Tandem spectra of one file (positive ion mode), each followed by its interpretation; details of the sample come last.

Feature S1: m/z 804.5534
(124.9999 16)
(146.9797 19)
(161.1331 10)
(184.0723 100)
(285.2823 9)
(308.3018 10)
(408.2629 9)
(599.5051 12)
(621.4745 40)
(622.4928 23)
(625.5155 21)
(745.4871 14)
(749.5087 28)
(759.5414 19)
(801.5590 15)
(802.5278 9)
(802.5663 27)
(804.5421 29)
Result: [M+H]+ of PC 38:7, C46H78NO8P. Retention 11.1 min.
Peaks: 749.5087 C43H74O8P+ (C3H5N lost); 622.4928 C37H69NO4P+; 621.4745 C40H63NO4+•; 599.5051 C42H65NO+•; 161.1331 C12H17+; 124.9999 C2H6O4P+

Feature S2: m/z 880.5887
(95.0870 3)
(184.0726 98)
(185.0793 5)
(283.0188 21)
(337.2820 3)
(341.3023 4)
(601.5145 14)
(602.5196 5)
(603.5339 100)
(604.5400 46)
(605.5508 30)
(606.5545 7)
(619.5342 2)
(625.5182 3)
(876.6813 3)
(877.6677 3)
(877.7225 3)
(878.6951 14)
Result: Ion formula C45H87NO13P+; adduct and structure open. Likely class: Glycerophospholipids. Retention 13.3 min.
Peaks: 605.5508 C39H73O4+; 603.5339 C39H71O4+

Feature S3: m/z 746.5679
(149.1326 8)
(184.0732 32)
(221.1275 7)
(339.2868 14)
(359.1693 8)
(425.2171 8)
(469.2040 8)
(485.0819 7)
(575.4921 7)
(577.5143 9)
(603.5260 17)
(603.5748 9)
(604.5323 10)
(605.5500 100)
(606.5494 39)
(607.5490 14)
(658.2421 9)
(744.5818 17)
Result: Ion formula C41H81NO8P+; adduct and structure open. Likely class: Glycerophospholipids. Retention 6.3 min.
Peaks: 605.5500 C39H73O4+; 149.1326 C11H17+

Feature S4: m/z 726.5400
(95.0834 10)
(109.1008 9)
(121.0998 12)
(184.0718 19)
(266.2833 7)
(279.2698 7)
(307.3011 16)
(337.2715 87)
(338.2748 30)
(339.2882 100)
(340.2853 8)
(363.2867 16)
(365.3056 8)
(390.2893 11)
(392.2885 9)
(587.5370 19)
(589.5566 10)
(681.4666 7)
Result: Ion C41H77NO7P+, likely [M+H]+ of C41H76NO7P; structure open. Likely class: Glycerophospholipids. Retention 8.0 min.
Peaks: 589.5566 C39H73O3+; 587.5370 C39H71O3+; 365.3056 C23H41O3+; 340.2853 C20H38NO3+; 339.2882 C21H39O3+; 337.2715 C21H37O3+; 266.2833 C18H36N+; 109.1008 C8H13+

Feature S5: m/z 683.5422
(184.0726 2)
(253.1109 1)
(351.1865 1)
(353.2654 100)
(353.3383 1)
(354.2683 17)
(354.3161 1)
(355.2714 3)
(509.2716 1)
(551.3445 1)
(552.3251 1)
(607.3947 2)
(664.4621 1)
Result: Ion formula C38H76NaO8+; adduct and structure open. Retention 8.4 min.
Peaks: 353.2654 C19H38NaO4+

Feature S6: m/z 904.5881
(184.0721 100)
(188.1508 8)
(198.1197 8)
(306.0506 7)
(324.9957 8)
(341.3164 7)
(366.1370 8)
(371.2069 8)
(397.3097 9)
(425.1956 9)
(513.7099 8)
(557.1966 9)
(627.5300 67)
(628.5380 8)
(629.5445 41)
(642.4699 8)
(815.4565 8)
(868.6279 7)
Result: Fragments are those of a phosphatidylinositol. Mass fits PI 38:4, C47H83O13P, as [M+NH4]+. Retention 8.8 min.
Peaks: 642.4699 C32H69NO9P+; 425.1956 C25H29O6+; 397.3097 C27H41O2+; 371.2069 C19H31O7+; 306.0506 C14H13NO5P+

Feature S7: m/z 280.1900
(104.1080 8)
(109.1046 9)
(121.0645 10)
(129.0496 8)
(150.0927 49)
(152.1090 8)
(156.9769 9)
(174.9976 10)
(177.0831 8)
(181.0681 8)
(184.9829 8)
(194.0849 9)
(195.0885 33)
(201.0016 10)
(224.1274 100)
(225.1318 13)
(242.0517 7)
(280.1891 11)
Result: Ion C16H26NO3+, likely [M+H]+ of C16H25NO3; structure open. Retention 6.7 min.
Possible structures for C16H25NO3 [M+H]+ (probability): Axomadol, COc1cccc(C2(O)CC(O)CCC2CN(C)C)c1: 0.22; none of these: 0.78
Peaks: 280.1891 precursor; 224.1274 C12H18NO3+ (C4H8 lost); 195.0885 C10H13NO3+•; 121.0645 C8H9O+

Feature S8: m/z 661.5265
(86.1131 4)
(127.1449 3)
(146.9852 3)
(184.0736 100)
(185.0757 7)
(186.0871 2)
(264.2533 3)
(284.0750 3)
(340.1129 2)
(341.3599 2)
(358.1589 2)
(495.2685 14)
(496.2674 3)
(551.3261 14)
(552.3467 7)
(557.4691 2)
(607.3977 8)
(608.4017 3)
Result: [M+H]+ of SM 31:1;O2, C36H73N2O6P. Retention 9.4 min.

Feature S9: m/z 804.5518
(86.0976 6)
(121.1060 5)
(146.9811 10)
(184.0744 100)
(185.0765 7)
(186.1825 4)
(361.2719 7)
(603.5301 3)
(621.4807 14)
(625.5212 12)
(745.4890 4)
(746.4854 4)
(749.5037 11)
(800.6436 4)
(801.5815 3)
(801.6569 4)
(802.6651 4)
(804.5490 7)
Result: [M+H]+ of PC 38:7, C46H78NO8P. Retention 10.6 min.
Peaks: 804.5490 precursor; 625.5212 C44H67NO+•; 361.2719 C23H37O3+

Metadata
Organism: Homo sapiens
MS platform: maXis
Clinical group: cystic fibrosis
Extract: ethyl acetate and methanol
Method: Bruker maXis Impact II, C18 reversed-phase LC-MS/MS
Material: sputum
Title: Longitudinal CF Sputum Samples
